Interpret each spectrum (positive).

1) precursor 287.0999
strong (>30%): 287.1001 [C13H16N2NaO4+ precursor]
medium (5-30%): 85.0650 123.0529 [C4H8N2NaO+] 151.0480 [C5H8N2NaO2+] 152.0320 [C5H7NNaO3+] 169.0584 [C5H10N2NaO3+] 270.0735 [C13H13NNaO4+ (NH3 lost)]
weak (<5%): 60.0813 85.0286 124.0370 124.0761 130.0501 145.0857 159.0419 165.0910 229.1078 241.0950 242.0789 271.0768
Assignment: Formula C13H16N2O4, ion [M+Na]+. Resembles Phenylacetylglutamine (C(=O)(O)C(CCC(N)=O)NC(=O)Cc1ccccc1) but not peak for peak; possibly an isomer. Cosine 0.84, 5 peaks. Eluted at 1.7 min.

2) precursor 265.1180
strong (>30%): 130.0500 [C5H8NO3+]
medium (5-30%): 84.0446 [C4H6NO+] 91.0543 [C7H7+ benzyl/tropylium] 129.0659 [C5H9N2O2+] 136.0758 [C8H10NO+] 147.0765 [C5H11N2O3+]
weak (<5%): 83.0606 [C4H7N2+] 101.0711 [C4H9N2O+]
Assignment: Putatively Phenylacetylglutamine (C13H16N2O4, [M+H]+): NC(=O)CCC(NC(=O)Cc1ccccc1)C(=O)O. Eluted at 1.7 min.

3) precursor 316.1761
strong (>30%): 85.0286 [C4H5O2+] 137.0598 [C8H9O2+] 155.0703 [C8H11O3+] 316.1755 [C15H26NO6+ precursor]
medium (5-30%): 60.0813 [C3H10N+] 81.0701 [C6H9+] 109.0649 [C7H9O+] 127.0754 [C7H11O2+] 144.1020 [C7H14NO2+] 173.0809 [C8H13O4+] 239.0914 [C12H15O5+ (C3H11NO lost)] 257.1019 [C12H17O6+ (C3H9N lost)]
weak (<5%): 85.0648 86.0318 91.0543 211.0966 [C11H15O4+] 216.1231
Assignment: acylcarnitine; CAR 8:2;O2; C15H25NO6; [M+H]+. Eluted at 1.7 min.

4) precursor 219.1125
strong (>30%): 84.0446 [C4H6NO+] 91.0543 [C7H7+] 136.0758 [C8H10NO+ (C4H5NO lost)]
medium (5-30%): 83.0606 [C4H7N2+] 101.0711 [C4H9N2O+] 102.0550 [C4H8NO2+]
weak (<5%): 56.0500 137.0793
Assignment: Likely formula C12H14N2O2 ([M+H]+, ion C12H15N2O2+). Eluted at 1.7 min.

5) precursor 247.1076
strong (>30%): 84.0446 [C4H6NO+] 85.0286 [C4H5O2+] 91.0543 [C7H7+ benzyl/tropylium] 130.0499 [C5H8NO3+] 136.0758 [C8H10NO+]
medium (5-30%): 60.0813 [C3H10N+] 83.0606 [C4H7N2+] 86.0319 101.0710 [C4H9N2O+] 102.0550 [C4H8NO2+] 129.0659 [C5H9N2O2+] 187.0966
weak (<5%): 57.0704 137.0789 188.0998
Assignment: [M+H-H2O]+ of C13H16N2O4: Phenylacetylglutamine, NC(=O)CCC(NC(=O)Cc1ccccc1)C(=O)O. Eluted at 1.7 min.
Ranked candidates: Phenylacetylglutamine, NC(=O)CCC(NC(=O)Cc1ccccc1)C(=O)O as [M+H-H2O]+: 0.90; Antineoplaston A10, O=C1CCC(NC(=O)Cc2ccccc2)C(=O)N1 as [M+H]+: 0.07; something else: 0.03

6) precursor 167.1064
strong (>30%): 93.0700 [C7H9+ (C3H6O2 lost)] 107.0856 [C8H11+ (C2H4O2 lost)] 109.0649 [C7H9O+ (C3H6O lost)] 121.1012 [C9H13+ (CH2O2 lost)] 123.0805 [C8H11O+ (C2H4O lost)] 149.0962 [C10H13O+ (H2O lost)]
medium (5-30%): 67.0546 [C5H7+] 69.0339 [C4H5O+ (C6H10O lost)] 79.0545 [C6H7+ (C4H8O2 lost)] 81.0701 [C6H9+ (C4H6O2 lost)] 84.9599 91.0543 [C7H7+ (C3H8O2 lost)] 95.0856 [C7H11+ (C3H4O2 lost)] 96.0445 97.0648 [C6H9O+ (C4H6O lost)] 102.9703 105.0700 [C8H9+ (C2H6O2 lost)] 107.0492 [C7H7O+ (C3H8O lost)] 111.0442 [C6H7O2+ (C4H8 lost)] 120.0810 121.0649 [C8H9O+ (C2H6O lost)] 125.0599 [C7H9O2+ (C3H6 lost)] 131.0856 [C10H11+ (2 H2O lost)] 139.1118 [C9H15O+ (CO lost)] 167.1065 [C10H15O2+ precursor]
weak (<5%): 55.0184 [C3H3O+] 57.0340 [C3H5O+] 83.0494 [C5H7O+ (C5H8O lost)]
Assignment: Composition C10H15O2+; not identified further. Eluted at 1.8 min.

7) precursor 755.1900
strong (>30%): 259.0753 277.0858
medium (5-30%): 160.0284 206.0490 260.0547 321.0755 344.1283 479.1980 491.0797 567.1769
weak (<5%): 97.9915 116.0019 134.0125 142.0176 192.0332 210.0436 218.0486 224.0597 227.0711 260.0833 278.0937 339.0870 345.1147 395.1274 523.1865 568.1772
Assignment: Unknown. Eluted at 1.8 min.

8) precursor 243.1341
strong (>30%): 84.0446 [C4H6NO+] 130.0500 [C5H8NO3+]
medium (5-30%): 69.0702 [C5H9+] 83.0606 [C4H7N2+] 86.0966 [C5H12N+] 101.0710 [C4H9N2O+] 114.0915 [C6H12NO+] 129.0659 [C5H9N2O2+] 132.1020 [C6H14NO2+] 147.0765 [C5H11N2O3+ (C6H8O lost)] 164.0707 [C9H10NO2+ (C2H9NO2 lost)] 197.1286 [C10H17N2O2+ (CH2O2 lost)]
weak (<5%): 97.0649 [C6H9O+] 131.0534 226.1076 243.1347 [C11H19N2O4+ precursor]
Assignment: Likely formula C11H18N2O4 ([M+H]+, ion C11H19N2O4+). Likely class: Carboxylic acids and derivatives. Eluted at 1.8 min.

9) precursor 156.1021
strong (>30%): 139.0754 [C8H11O2+ (NH3 lost)]
medium (5-30%): 67.0546 [C5H7+ (C3H7NO2 lost)] 93.0700 [C7H9+ (CH5NO2 lost)] 95.0856 [C7H11+ (CH3NO2 lost)] 111.0805 [C7H11O+ (CH3NO lost)] 156.1021 [C8H14NO2+ precursor]
weak (<5%): 55.0548 140.0787
Assignment: Composition C8H14NO2+; not identified further. Eluted at 1.8 min.

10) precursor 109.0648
strong (>30%): 109.0649 [C7H9O+ precursor]
medium (5-30%): 67.0546 [C5H7+ (C2H2O lost)] 79.0545 [C6H7+ (CH2O lost)] 81.0701 [C6H9+ (CO lost)] 87.0042 91.0544 [C7H7+ (H2O lost)] 94.0415 [C6H6O+•] 107.0493
weak (<5%): 65.0390 [C5H5+ (C2H4O lost)] 80.0578 82.0734 86.0066 92.0577 96.0095
Assignment: Composition C7H9O+; not identified further. Eluted at 1.8 min.

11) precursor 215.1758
strong (>30%): 86.0966 [C5H12N+] 128.1071 [C7H14NO+ (C4H9NO lost)] 142.1228 [C8H16NO+ (C3H7NO lost)] 145.1337 [C7H17N2O+ (C4H6O lost)] 159.1494 [C8H19N2O+ (C3H4O lost)] 215.1756 [C11H23N2O2+ precursor]
medium (5-30%): 105.0700 123.0805 133.1013 151.0756 156.1385 [C9H18NO+ (C2H5NO lost)] 169.0869 173.1650 [C9H21N2O+ (C2H2O lost)] 179.0705
weak (<5%): 69.0703 [C5H9+] 71.0495 [C4H7O+] 72.0447 [C3H6NO+] 72.0812 [C4H10N+] 81.0701 86.0603 [C4H8NO+] 91.0543 95.0856 109.0648 [C7H9O+] 137.0599 151.1120 197.0809 197.1652 [C11H21N2O+ (H2O lost)] 198.0586
Assignment: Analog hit: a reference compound | CCC(=O)NCCCCCNC(C)=O | [M+H]+ | delta +14.0157 | +CH2. Ion C11H23N2O2+, neutral C11H22N2O2. Reads as one more CH2 (methylated form or homolog). Treat the relationship as a lead only. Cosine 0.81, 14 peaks. Eluted at 1.8 min.

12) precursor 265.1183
strong (>30%): 130.0500 [C5H8NO3+]
medium (5-30%): 84.0446 [C4H6NO+] 91.0543 [C7H7+ benzyl/tropylium] 129.0660 [C5H9N2O2+] 136.0759 [C8H10NO+] 147.0766 [C5H11N2O3+]
weak (<5%): 83.0606 [C4H7N2+] 85.0286 101.0711 [C4H9N2O+] 102.0551 [C4H8NO2+] 131.0536
Assignment: Phenylacetylglutamine, C13H16N2O4, [M+H]+, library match (level 2). SMILES NC(=O)CCC(NC(=O)Cc1ccccc1)C(=O)O. Eluted at 1.9 min.

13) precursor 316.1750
strong (>30%): 85.0286 [C4H5O2+] 137.0599 [C8H9O2+] 316.1761 [C15H26NO6+ precursor]
medium (5-30%): 60.0813 [C3H10N+] 70.0655 [C4H8N+] 81.0701 [C6H9+] 102.0915 [C5H12NO+] 109.0649 [C7H9O+] 123.1169 [C9H15+] 127.0754 [C7H11O2+] 137.0962 [C9H13O+] 144.1021 [C7H14NO2+] 170.0813 [C8H12NO3+] 211.0967 [C11H15O4+] 239.1280 [C13H19O4+ (C2H7NO2 lost)] 257.1020 [C12H17O6+ (C3H9N lost)]
weak (<5%): 84.0810 86.0318 93.0700 [C7H9+] 95.0856 119.0857 130.0500 [C5H8NO3+] 138.0912 151.0754 155.0704 [C8H11O3+] 198.0762 [C9H12NO4+] 221.0813 239.0918
Assignment: [M+H]+ of CAR 8:2;O2, C15H25NO6 (rule-based lipid annotation). Eluted at 1.9 min.

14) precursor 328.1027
strong (>30%): 152.0708 [C8H10NO2+]
medium (5-30%): 85.0286 [C4H5O2+] 110.0601 [C6H8NO+] 113.0234 [C5H5O3+] 141.0183 [C6H5O4+]
weak (<5%): 71.0131 [C3H3O2+] 73.0287 [C3H5O2+] 131.0340 134.0602 148.0758 153.0742 159.0290 328.1026 [C14H18NO8+ precursor]
Assignment: Neutral formula C14H17NO8 ([M+H]+); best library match Acetaminophen glucuronide, SMILES C1(C(=O)O)OC(Oc2ccc(N=C(C)O)cc2)C(O)C(O)C1O. No standard was run, so an isomer is possible. (Organic oxygen compounds > Organooxygen compounds). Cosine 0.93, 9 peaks. Eluted at 1.9 min.

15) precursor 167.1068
strong (>30%): 93.0700 [C7H9+ (C3H6O2 lost)] 107.0856 [C8H11+ (C2H4O2 lost)] 121.1012 [C9H13+ (CH2O2 lost)] 149.0963 [C10H13O+ (H2O lost)]
medium (5-30%): 57.0340 [C3H5O+] 67.0546 [C5H7+] 79.0545 [C6H7+ (C4H8O2 lost)] 81.0701 [C6H9+ (C4H6O2 lost)] 84.9599 91.0543 [C7H7+ (C3H8O2 lost)] 97.0649 [C6H9O+ (C4H6O lost)] 102.9703 105.0700 [C8H9+ (C2H6O2 lost)] 109.0649 [C7H9O+ (C3H6O lost)] 120.0810 123.0805 [C8H11O+ (C2H4O lost)] 131.0856 [C10H11+ (2 H2O lost)] 139.0865 167.1067 [C10H15O2+ precursor]
weak (<5%): 95.0492 [C6H7O+ (C4H8O lost)] 95.0856 108.0889 111.0441 121.0648 [C8H9O+ (C2H6O lost)] 125.0598 [C7H9O2+ (C3H6 lost)] 125.0962 [C8H13O+ (C2H2O lost)] 139.1117 150.0550
Assignment: Composition C10H15O2+; not identified further. Eluted at 2.0 min.

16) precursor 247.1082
strong (>30%): 84.0446 [C4H6NO+] 91.0543 [C7H7+] 129.0659 [C5H9N2O2+] 130.0500 136.0758 [C8H10NO+]
medium (5-30%): 56.0500 [C3H6N+] 83.0606 [C4H7N2+] 85.0478 101.0710 [C4H9N2O+] 102.0550 131.0536 132.0545 147.0764 148.0803 192.1383 198.1488 210.1491 211.1526 228.1598
weak (<5%): 71.0860 72.0811 81.0701 86.0966 94.0654 100.0758 117.1105 133.1011 180.1385
Assignment: Formula C13H14N2O3, ion [M+H]+. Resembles Antineoplaston A10 (O=C1CCC(NC(=O)Cc2ccccc2)C(=O)N1) but not peak for peak; possibly an isomer. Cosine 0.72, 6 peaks. Eluted at 2.0 min.

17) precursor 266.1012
strong (>30%): 91.0543 [C7H7+ benzyl/tropylium] 130.0500 [C5H8NO3+]
medium (5-30%): 84.0446 [C4H6NO+] 102.0550 [C4H8NO2+] 129.0659 136.0758 148.0605 [C5H10NO4+]
weak (<5%): 131.0535 147.0766
Assignment: Neutral formula C13H15NO5 ([M+H]+); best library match N-Phenylacetylglutamic acid, SMILES O=C(O)CCC(NC(=O)Cc1ccccc1)C(=O)O. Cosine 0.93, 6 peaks. Eluted at 2.0 min.

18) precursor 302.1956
strong (>30%): 81.0701 [C6H9+] 99.0805 [C6H11O+] 302.1958 [C15H28NO5+ precursor]
medium (5-30%): 60.0813 [C3H10N+] 85.0286 [C4H5O2+] 159.1021 [C8H15O3+] 243.1228 [C12H19O5+ (C3H9N lost)]
weak (<5%): 100.0838 141.0910 144.1019 145.0497 [C6H9O4+] 159.0915 285.1229
Assignment: Likely formula C15H27NO5 ([M+H]+, ion C15H28NO5+). Eluted at 2.1 min.
Ranked candidates for C15H27NO5 [M+H]+: CC1CCCC(CC(=O)OC(CC(=O)[O-])C[N+](C)(C)C)O1 (in silico): 0.12; CCC1CCC(CC(=O)OC(CC(=O)[O-])C[N+](C)(C)C)O1 (in silico): 0.03; something else: 0.85

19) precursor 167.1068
strong (>30%): 93.0700 [C7H9+ (C3H6O2 lost)] 107.0856 [C8H11+ (C2H4O2 lost)] 121.1012 [C9H13+ (CH2O2 lost)] 149.0962 [C10H13O+ (H2O lost)]
medium (5-30%): 57.0340 [C3H5O+] 67.0546 [C5H7+] 79.0545 [C6H7+ (C4H8O2 lost)] 84.9599 95.0492 [C6H7O+ (C4H8O lost)] 97.0649 [C6H9O+ (C4H6O lost)] 105.0700 [C8H9+ (C2H6O2 lost)] 123.0805 [C8H11O+ (C2H4O lost)] 131.0856 [C10H11+ (2 H2O lost)] 167.1068 [C10H15O2+ precursor]
weak (<5%): 55.0184 71.0495 81.0701 [C6H9+ (C4H6O2 lost)] 83.0493 91.0543 [C7H7+ (C3H8O2 lost)] 95.0856 108.0889 109.0648 111.0805 122.1047 125.0596 150.0997
Assignment: Composition C10H15O2+; not identified further. Eluted at 2.1 min.

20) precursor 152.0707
strong (>30%): 110.0601 [C6H8NO+ (C2H2O lost)] 134.0601 [C8H8NO+ (H2O lost)] 152.0707 [C8H10NO2+ precursor]
medium (5-30%): 79.0545 [C6H7+ (C2H3NO2 lost)] 81.0701 [C6H9+ (C2HNO2 lost)] 91.0543 [C7H7+ (CH3NO2 lost)] 93.0700 [C7H9+ (CHNO2 lost)] 95.0856 105.0700 107.0492 [C7H7O+ (CH3NO lost)] 107.0856 109.0649 [C7H9O+ (HNCO lost)] 109.1013 125.0598 [C7H9O2+ (HCN lost)] 135.1169
weak (<5%): 55.0184 67.0546 95.0492 97.0649 106.0733 111.0441 111.0635 123.0806 125.0961 133.0648 135.0805
Assignment: Composition C8H10NO2+; not identified further. Eluted at 2.2 min.

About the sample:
Sample origin: Homo sapiens
Instrument: Q Exactive
Study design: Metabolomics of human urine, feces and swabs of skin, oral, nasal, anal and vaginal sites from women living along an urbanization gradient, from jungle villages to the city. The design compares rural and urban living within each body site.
Run details: method: C18 positive ESI, Q Exactive; extract: methanol; clinical group: healthy; material: urine
Study: Amerindians UrbanizationGradient
Repository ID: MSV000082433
